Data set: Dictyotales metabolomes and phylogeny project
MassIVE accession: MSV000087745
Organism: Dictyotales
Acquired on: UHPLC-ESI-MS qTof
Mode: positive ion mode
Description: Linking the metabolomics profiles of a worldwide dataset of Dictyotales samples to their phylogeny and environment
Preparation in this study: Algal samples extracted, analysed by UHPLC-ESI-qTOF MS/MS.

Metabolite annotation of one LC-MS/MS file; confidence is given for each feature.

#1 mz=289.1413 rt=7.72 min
91.0544 <59> [C7H7+]  93.0708 <32> [C7H9+]
95.0485 <28> [C6H7O+]  95.0845 <32>
97.0659 <29> [C6H9O+]  105.0700 <30> [C8H9+]
109.0652 <24> [C7H9O+]  117.0756 <30>
119.0853 <44> [C9H11+]  133.1020 <27> [C10H13+]
145.1033 <36>  149.0947 <31> [C8H14NaO+]
157.0994 <34>  167.1071 <53> [C10H15O2+]
177.0905 <23> [C11H13O2+]  229.1194 <36> [C13H18NaO2+ loss of C2H4O2]
233.1537 <27>  289.1404 <100> [C15H22NaO4+ precursor]
Interpretation: Ion C15H22NaO4+, likely [M+Na]+ of C15H22O4; structure open. Estimated probability 0.99.

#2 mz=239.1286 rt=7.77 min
79.0545 <8> [C6H7+]  91.0542 <32> [C7H7+]
93.0699 <21> [C7H9+]  105.0699 <67> [C8H9+]
107.0853 <62> [C8H11+]  109.1014 <7> [C8H13+]
118.0769 <8>  119.0867 <11>
121.0672 <15>  133.1015 <69> [C10H13+]
134.1049 <7>  135.1153 <26>
151.1124 <8> [C10H15O+ loss of C3H4O3]  161.0964 <46> [C11H13O+ loss of C2H6O3]
179.0661 <7>  179.1075 <100> [C11H15O2+ loss of C2H4O2]
180.1102 <11>  203.1259 <9>
Interpretation: Ion C13H19O4+, likely [M+H]+ of C13H18O4; structure open. Estimated probability 0.94.
Structure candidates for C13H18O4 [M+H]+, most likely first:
CC(=O)OC1CC(C)(C)C2=CC(=O)OC2(C)C1 (in silico), p=0.17
CC(=O)OC1CCC2(C)OC(=O)C=C2C1(C)C, p=0.08
something else, p=0.75

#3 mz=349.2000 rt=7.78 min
67.0548 <17> [C5H7+]  81.0693 <15> [C6H9+]
93.0704 <13> [C7H9+]  95.0851 <15> [C7H11+]
99.0799 <10> [C6H11O+]  105.0689 <17>
107.0846 <11>  109.1012 <26> [C8H13+]
121.1008 <18> [C9H13+]  149.1309 <11>
155.1059 <13> [C9H15O2+]  173.1183 <31> [C9H17O3+]
189.1118 <14> [C9H17O4+]  195.1393 <14>
277.2144 <14>  277.2292 <12>
347.1808 <26>  349.2008 <100> [C20H29O5+ precursor]
Interpretation: The ion is C20H29O5+. Estimated probability 0.93.

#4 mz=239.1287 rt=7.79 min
91.0548 <18> [C7H7+]  93.0702 <18> [C7H9+]
95.0487 <7> [C6H7O+]  105.0699 <42> [C8H9+]
107.0855 <55> [C8H11+]  109.0659 <6> [C7H9O+]
119.0508 <7>  119.0844 <11>
121.0636 <12>  131.0852 <9> [C10H11+]
133.1017 <63> [C10H13+]  135.1166 <26> [C10H15+]
137.0618 <6>  137.0960 <8> [C9H13O+]
161.0950 <40>  162.1000 <6>
179.1067 <100> [C11H15O2+ loss of C2H4O2]  180.1112 <16>
Interpretation: Ion C13H19O4+, likely [M+H]+ of C13H18O4; structure open. Estimated probability 0.95.
Structure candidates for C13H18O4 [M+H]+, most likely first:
CC(=O)OC1CC(C)(C)C2=CC(=O)OC2(C)C1 (in silico), p=0.17
CC(=O)OC1CCC2(C)OC(=O)C=C2C1(C)C, p=0.08
something else, p=0.75

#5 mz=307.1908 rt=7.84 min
79.0545 <44> [C6H7+]  91.0549 <100> [C7H7+]
93.0706 <77> [C7H9+]  105.0697 <97> [C8H9+]
117.0701 <54> [C9H9+]  119.0861 <68> [C9H11+]
121.0638 <51>  131.0855 <49> [C10H11+]
145.1002 <57>  163.1131 <37>
165.0912 <43> [C10H13O2+]  169.1011 <38>
173.0960 <46> [C12H13O+]  187.1128 <89> [C13H15O+]
253.1605 <59>  271.1676 <69>
289.1768 <43>  289.1859 <46>
Interpretation: The ion is C18H27O4+. Estimated probability 0.97.

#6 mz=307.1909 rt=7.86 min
79.0537 <49> [C6H7+]  91.0546 <93> [C7H7+]
93.0701 <75> [C7H9+]  105.0697 <96> [C8H9+]
109.0647 <46> [C7H9O+]  117.0692 <79> [C9H9+]
119.0862 <71> [C9H11+]  121.0648 <45> [C8H9O+]
131.0850 <90> [C10H11+]  133.1000 <48>
145.1019 <75> [C11H13+]  155.0855 <59> [C12H11+]
173.0957 <100> [C12H13O+]  187.1100 <66>
199.1081 <48>  253.1592 <51> [C18H21O+ loss of 3 H2O]
271.1705 <77> [C18H23O2+ loss of 2 H2O]  289.1818 <72>
Interpretation: The ion is C18H27O4+. Estimated probability 0.99.
Structure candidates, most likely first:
CCC1C=CC(=O)C1C=CC(O)CC=CCCCCC(=O)O as [M+H]+, p=0.05
CCC(O)C=CC1C(O)CC(=O)C1CC=CCCCCC(=O)O as [M+H-H2O]+, p=0.04
CCC1C(=O)C=CC1C=CC(O)CC=CCCCCC(=O)O as [M+H]+, p=0.04
something else, p=0.87

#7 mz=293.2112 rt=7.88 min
69.0708 <31> [C5H9+]  79.0534 <45> [C6H7+]
81.0697 <100> [C6H9+]  85.0282 <36> [C4H5O2+]
91.0535 <94> [C7H7+]  93.0703 <87> [C7H9+]
95.0873 <41>  105.0706 <64> [C8H9+]
107.0846 <31>  109.0659 <32>
109.1043 <42>  117.0811 <30>
119.0856 <53> [C9H11+]  121.0644 <34> [C8H9O+]
131.0878 <50>  147.1182 <32>
275.2064 <30>  293.2097 <33> [C18H29O3+ precursor]
Interpretation: The ion is C18H29O3+. Estimated probability 1.00.

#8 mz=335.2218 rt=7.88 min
79.0537 <29> [C6H7+]  81.0699 <57> [C6H9+]
91.0557 <72>  105.0708 <100> [C8H9+]
109.0647 <51> [C7H9O+]  117.0697 <37> [C9H9+]
119.0861 <42> [C9H11+]  121.0657 <33> [C8H9O+]
129.0693 <46> [C10H9+]  131.0855 <48> [C10H11+]
133.0642 <34> [C9H9O+]  143.0857 <38> [C11H11+]
157.1024 <37>  169.0928 <33>
188.1225 <32>  239.1481 <31>
299.2000 <40> [C20H27O2+ loss of 2 H2O]  301.2289 <42>
Interpretation: The ion is C20H31O4+. Estimated probability 1.00.

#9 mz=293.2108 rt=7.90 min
79.0550 <51> [C6H7+]  85.0285 <66> [C4H5O2+]
91.0552 <56> [C7H7+]  95.0855 <64> [C7H11+]
97.0658 <48> [C6H9O+]  105.0689 <60>
105.0764 <45>  107.0492 <51> [C7H7O+]
107.0856 <100> [C8H11+]  109.0649 <52> [C7H9O+]
111.0470 <46>  119.0854 <75> [C9H11+]
119.0901 <69>  123.0803 <49> [C8H11O+]
131.0858 <64> [C10H11+]  133.0645 <47> [C9H9O+]
133.1008 <50> [C10H13+]  147.1200 <47>
Interpretation: The ion is C18H29O3+. Estimated probability 0.99.

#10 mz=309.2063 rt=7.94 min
91.0547 <51> [C7H7+]  93.0709 <40> [C7H9+]
105.0705 <61> [C8H9+]  107.0493 <28> [C7H7O+]
107.0851 <25> [C8H11+]  119.0856 <82> [C9H11+]
123.0804 <24> [C8H11O+]  131.0874 <42>
133.1027 <37>  145.1020 <21> [C11H13+]
149.0967 <21> [C10H13O+]  161.0958 <39> [C11H13O+]
173.0947 <22>  245.1899 <28>
263.2028 <26>  273.1856 <100> [C18H25O2+ loss of 2 H2O]
274.1892 <23>  291.1960 <28> [C18H27O3+ loss of H2O]
Interpretation: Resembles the [M+H-H2O]+ spectrum of FA 18:2;O3 (m/z 311.2217); the precursor differs by -H2. That gives C18H29O4+. The formula is firmer than the structure.

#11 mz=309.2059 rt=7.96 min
55.0545 <20> [C4H7+]  79.0537 <22> [C6H7+]
91.0541 <28> [C7H7+]  93.0703 <31> [C7H9+]
95.0852 <20> [C7H11+]  105.0704 <66> [C8H9+]
107.0849 <28> [C8H11+]  119.0851 <68> [C9H11+]
121.0646 <20> [C8H9O+]  123.0803 <24> [C8H11O+]
131.0848 <34> [C10H11+]  133.1004 <31> [C10H13+]
145.1007 <20> [C11H13+]  245.1915 <20>
263.2015 <34> [C17H27O2+ loss of CH2O2]  273.1863 <100> [C18H25O2+ loss of 2 H2O]
274.1880 <30>  291.1972 <36>
Interpretation: The ion is C18H29O4+. Estimated probability 1.00.

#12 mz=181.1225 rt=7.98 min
53.0385 <11> [C4H5+]  55.0542 <15> [C4H7+]
59.0491 <10> [C3H7O+]  79.0543 <19> [C6H7+]
81.0697 <10> [C6H9+]  91.0542 <37> [C7H7+ loss of C4H10O2]
93.0699 <37> [C7H9+ loss of C4H8O2]  95.0855 <25> [C7H11+ loss of C4H6O2]
105.0697 <21> [C8H9+ loss of C3H8O2]  107.0857 <57> [C8H11+ loss of C3H6O2]
119.0855 <8> [C9H11+ loss of C2H6O2]  121.0639 <8>
121.1011 <37> [C9H13+ loss of C2H4O2]  135.1170 <74> [C10H15+ loss of CH2O2]
139.0755 <15> [C8H11O2+ loss of C3H6]  145.1012 <16> [C11H13+ loss of 2 H2O]
163.1115 <56> [C11H15O+ loss of H2O]  181.1224 <100> [C11H17O2+ precursor]
Interpretation: Dihydroactinidiolide, C11H16O2, [M+H]+, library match (level 2). SMILES CC1(C)CCCC2(C)OC(=O)C=C12

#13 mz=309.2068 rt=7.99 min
79.0554 <28>  91.0539 <65> [C7H7+]
93.0703 <48> [C7H9+]  95.0845 <41>
105.0702 <81> [C8H9+]  107.0853 <31> [C8H11+]
119.0857 <72> [C9H11+]  123.0805 <38> [C8H11O+]
131.0860 <38> [C10H11+]  133.1011 <27> [C10H13+]
137.0966 <41> [C9H13O+]  145.1012 <26> [C11H13+]
161.0972 <26> [C11H13O+]  175.1143 <25>
245.1897 <30> [C17H25O+ loss of CH2O2 + H2O]  263.2039 <46>
273.1842 <100> [C18H25O2+ loss of 2 H2O]  291.1967 <53> [C18H27O3+ loss of H2O]
Interpretation: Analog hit: Dihydroartemisinin | CC1CCC2C(C)C(O)OC3OC4(C)CCC1C32OO4 | [M+H-H2O]+ | delta +42.0470 | +C3H6. Ion formula C18H29O4+. The formula is firmer than the structure.

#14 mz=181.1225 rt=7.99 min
53.0386 <13> [C4H5+]  55.0542 <15> [C4H7+]
59.0493 <11> [C3H7O+]  67.0542 <9> [C5H7+]
69.0703 <9> [C5H9+]  79.0544 <23> [C6H7+]
81.0700 <12> [C6H9+]  91.0542 <34> [C7H7+ loss of C4H10O2]
93.0701 <37> [C7H9+ loss of C4H8O2]  95.0856 <23> [C7H11+ loss of C4H6O2]
105.0702 <21> [C8H9+ loss of C3H8O2]  107.0856 <52> [C8H11+ loss of C3H6O2]
121.1012 <29> [C9H13+ loss of C2H4O2]  135.1168 <74> [C10H15+ loss of CH2O2]
139.0756 <15> [C8H11O2+ loss of C3H6]  145.1011 <16> [C11H13+ loss of 2 H2O]
163.1119 <53> [C11H15O+ loss of H2O]  181.1225 <100> [C11H17O2+ precursor]
Interpretation: Dihydroactinidiolide, C11H16O2, [M+H]+, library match (level 2). SMILES CC1(C)CCCC2(C)OC(=O)C=C12

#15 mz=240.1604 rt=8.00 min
93.0702 <8> [C7H9+]  95.0858 <5> [C7H11+]
107.0861 <14> [C8H11+]  121.1012 <7> [C9H13+]
135.1167 <12> [C10H15+]  163.1120 <7> [C11H15O+ loss of C2H7NO2]
181.1224 <100> [C11H17O2+ loss of C2H5NO]  182.1270 <10>
Interpretation: The ion is C13H22NO3+. Estimated probability 0.96.

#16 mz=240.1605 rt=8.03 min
93.0702 <7> [C7H9+]  95.0862 <5> [C7H11+]
107.0858 <14> [C8H11+]  121.1014 <8> [C9H13+]
135.1170 <12> [C10H15+]  163.1126 <8> [C11H15O+ loss of C2H7NO2]
181.1226 <100> [C11H17O2+ loss of C2H5NO]  182.1257 <9>
Interpretation: The ion is C13H22NO3+. Estimated probability 0.96.

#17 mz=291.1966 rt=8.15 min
79.0537 <56> [C6H7+]  81.0695 <65> [C6H9+]
91.0538 <91> [C7H7+]  93.0697 <67> [C7H9+]
95.0855 <49> [C7H11+]  105.0696 <100> [C8H9+]
107.0865 <42> [C8H11+]  119.0854 <41> [C9H11+]
129.0691 <36> [C10H9+]  131.0853 <48> [C10H11+]
145.1011 <43> [C11H13+]  147.0820 <40>
149.0956 <40> [C10H13O+]  161.0938 <37>
171.1154 <53>  245.1902 <53> [C17H25O+ loss of CH2O2]
273.1819 <80>  274.1889 <39>
Interpretation: The ion is C18H27O3+. Estimated probability 0.95.

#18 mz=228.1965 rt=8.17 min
55.0542 <18> [C4H7+]  67.0541 <11> [C5H7+]
69.0697 <9> [C5H9+]  79.0551 <13> [C6H7+]
81.0698 <32> [C6H9+]  83.0854 <16> [C6H11+]
93.0676 <7>  95.0859 <100> [C7H11+]
97.1028 <19>  109.1014 <60> [C8H13+]
110.1042 <10>  111.0844 <10>
119.0874 <7>  123.1174 <11> [C9H15+]
133.1034 <11>  150.9855 <6>
175.1494 <6>  181.9498 <7>
Interpretation: The ion is C13H26NO2+. Estimated probability 1.00.

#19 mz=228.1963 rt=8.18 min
55.0543 <30> [C4H7+]  67.0541 <18> [C5H7+]
69.0697 <7> [C5H9+]  81.0702 <43> [C6H9+]
83.0851 <20> [C6H11+]  91.0552 <14> [C7H7+]
93.0687 <9>  95.0853 <100> [C7H11+]
96.0890 <8>  97.1021 <22> [C7H13+]
105.0717 <9>  109.1020 <49> [C8H13+]
110.1099 <7>  123.1178 <7> [C9H15+]
133.1013 <11> [C10H13+ loss of C3H13NO2]  147.1167 <8> [C11H15+ loss of C2H11NO2]
175.1487 <21> [C13H19+ loss of 2 H2O + NH3]  193.1583 <9> [C13H21O+ loss of H2O + NH3]
Interpretation: The ion is C13H26NO2+. Estimated probability 0.98.

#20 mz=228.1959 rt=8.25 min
55.0541 <37> [C4H7+]  57.0335 <4> [C3H5O+]
67.0541 <24> [C5H7+]  69.0696 <8> [C5H9+]
79.0540 <6> [C6H7+]  81.0697 <42> [C6H9+]
83.0856 <20> [C6H11+]  93.0700 <13> [C7H9+]
95.0856 <100> [C7H11+]  96.0885 <7>
97.1011 <15> [C7H13+]  107.0859 <5> [C8H11+]
109.1015 <57> [C8H13+]  119.0853 <5> [C9H11+]
123.1172 <8> [C9H15+]  133.1021 <7> [C10H13+ loss of C3H13NO2]
175.1478 <15> [C13H19+ loss of 2 H2O + NH3]  193.1619 <5>
Interpretation: The ion is C13H26NO2+. Likely class: Fatty Acyls. Estimated probability 1.00.

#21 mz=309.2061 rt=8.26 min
91.0546 <31> [C7H7+]  93.0696 <21> [C7H9+]
105.0691 <23> [C8H9+]  107.0860 <19> [C8H11+]
119.0839 <24>  121.1009 <14> [C9H13+]
131.0858 <100> [C10H11+]  132.0882 <25>
133.1006 <21> [C10H13+]  145.1008 <21> [C11H13+]
149.0966 <16> [C10H13O+]  153.1275 <13> [C10H17O+]
175.1101 <13>  177.0905 <58> [C11H13O2+]
245.1898 <26> [C17H25O+ loss of CH2O2 + H2O]  273.1836 <31>
273.1895 <31>  291.2013 <21>
Interpretation: The ion is C18H29O4+. Estimated probability 0.96.
Structure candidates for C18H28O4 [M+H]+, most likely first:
9-L1-PhytoP (LMFA02030005), CCC1=C(C=CC(O)CCCCCCCC(=O)O)CCC1=O, p=0.04
CCC(O)C=CC1C=CC(=O)C1CCCCCCCC(=O)O, p=0.03
9-B1-PhytoP, CCC1=C(C=CC(O)CCCCCCCC(=O)O)C(=O)CC1, p=0.03
something else, p=0.90

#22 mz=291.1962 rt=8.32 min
69.0702 <30> [C5H9+]  79.0539 <42> [C6H7+]
81.0693 <34> [C6H9+]  91.0543 <100> [C7H7+]
93.0695 <29> [C7H9+]  105.0696 <35> [C8H9+]
117.0697 <51> [C9H9+]  119.0857 <43> [C9H11+]
121.1006 <31> [C9H13+]  131.0858 <48> [C10H11+]
133.1063 <37>  143.0841 <43>
145.1013 <74> [C11H13+]  157.1000 <29>
159.1169 <54> [C12H15+]  273.1867 <71>
273.1975 <37>  291.1952 <29> [C18H27O3+ precursor]
Interpretation: The ion is C18H27O3+. Estimated probability 0.99.

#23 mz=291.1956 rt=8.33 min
79.0537 <53> [C6H7+]  81.0700 <69> [C6H9+]
91.0548 <100> [C7H7+]  93.0677 <56>
95.0860 <45> [C7H11+]  105.0688 <54>
107.0489 <43> [C7H7O+]  107.0909 <40>
109.0687 <71>  117.0696 <39> [C9H9+]
119.0854 <43> [C9H11+]  121.1018 <43> [C9H13+]
131.0855 <64> [C10H11+]  135.0802 <51> [C9H11O+]
145.1055 <40>  147.0808 <39> [C10H11O+]
199.1604 <39>  273.1858 <52> [C18H25O2+ loss of H2O]
Interpretation: The ion is C18H27O3+. Estimated probability 1.00.

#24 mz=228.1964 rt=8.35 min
55.0537 <22> [C4H7+]  67.0537 <44> [C5H7+]
79.0539 <14> [C6H7+]  81.0693 <49> [C6H9+]
83.0853 <36> [C6H11+]  91.0543 <14> [C7H7+]
93.0716 <12>  95.0858 <100> [C7H11+]
97.1030 <26>  109.1008 <66> [C8H13+]
110.1070 <10>  119.0860 <14> [C9H11+]
123.1156 <15>  133.1020 <15> [C10H13+ loss of C3H13NO2]
137.1052 <11>  175.1488 <21> [C13H19+ loss of 2 H2O + NH3]
197.0409 <19>  212.0664 <26>
Interpretation: The ion is C13H26NO2+. Estimated probability 0.97.

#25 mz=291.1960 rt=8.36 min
79.0543 <52> [C6H7+]  81.0700 <39> [C6H9+]
91.0552 <80> [C7H7+]  93.0690 <78> [C7H9+]
95.0850 <51> [C7H11+]  97.1017 <43> [C7H13+]
105.0699 <100> [C8H9+]  107.0862 <56> [C8H11+]
109.0636 <44>  117.0696 <46> [C9H9+]
119.0862 <57> [C9H11+]  135.0804 <54> [C9H11O+]
143.0901 <38>  145.1004 <42> [C11H13+]
147.1150 <42>  149.0948 <46>
157.1019 <36> [C12H13+]  273.1838 <58>
Interpretation: The ion is C18H27O3+. Estimated probability 1.00.

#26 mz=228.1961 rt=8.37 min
55.0535 <8> [C4H7+]  67.0532 <10>
69.0696 <11> [C5H9+]  79.0540 <14> [C6H7+]
81.0697 <49> [C6H9+]  83.0845 <9>
91.0548 <10> [C7H7+]  95.0859 <100> [C7H11+]
96.0886 <8>  97.1018 <16> [C7H13+]
107.0928 <8>  109.1019 <42> [C8H13+]
123.1145 <9>  154.9685 <8>
175.1467 <14>  197.0418 <9>
211.0569 <8>  212.0678 <14>
Interpretation: The ion is C13H26NO2+. Estimated probability 0.99.

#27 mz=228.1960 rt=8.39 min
55.0539 <12> [C4H7+]  67.0546 <11> [C5H7+]
79.0537 <13> [C6H7+]  81.0706 <64> [C6H9+]
83.0864 <13> [C6H11+]  93.0686 <16>
95.0857 <100> [C7H11+]  97.1014 <15> [C7H13+]
109.1005 <47> [C8H13+]  110.1067 <11>
119.0851 <15> [C9H11+]  123.1168 <28> [C9H15+]
136.9521 <15>  165.1730 <11>
175.1446 <12>  181.0992 <15>
181.9492 <9>  212.0676 <15>
Interpretation: The ion is C13H26NO2+. Estimated probability 0.99.

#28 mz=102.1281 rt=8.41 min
51.0219 <5>  51.0396 <5>
54.9696 <3>  55.9347 <6>
56.9644 <4>  58.0655 <42> [C3H8N+ loss of C3H8]
59.0599 <8>  71.9544 <4>
72.0805 <6> [C4H10N+ loss of C2H6]  74.0959 <19> [C4H12N+ loss of C2H4]
79.0181 <11>  90.9459 <4>
95.9533 <3>  97.0078 <6>
98.0103 <3>  102.1280 <100> [C6H16N+ precursor]
Interpretation: Ion C6H16N+, likely [M+H]+ of C6H15N; structure open. Estimated probability 0.91.
Structure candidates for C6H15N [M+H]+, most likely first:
Triethylamine, CCN(CC)CC, p=0.36
hexylamine, CCCCCCN, p=0.34
something else, p=0.30

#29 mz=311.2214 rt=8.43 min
79.0542 <23> [C6H7+]  81.0707 <53> [C6H9+]
91.0549 <32> [C7H7+]  93.0703 <42> [C7H9+]
95.0863 <39> [C7H11+]  105.0726 <29>
109.0656 <22> [C7H9O+]  117.0688 <18>
119.0842 <16>  126.0531 <14>
131.0861 <30> [C10H11+]  135.1165 <17> [C10H15+]
137.0597 <100> [C8H9O2+]  145.1049 <23>
147.1171 <20> [C11H15+]  163.1181 <15>
165.0941 <15>  277.1795 <23> [C17H25O3+ loss of CH6O]
Interpretation: The ion is C18H31O4+. Estimated probability 0.96.
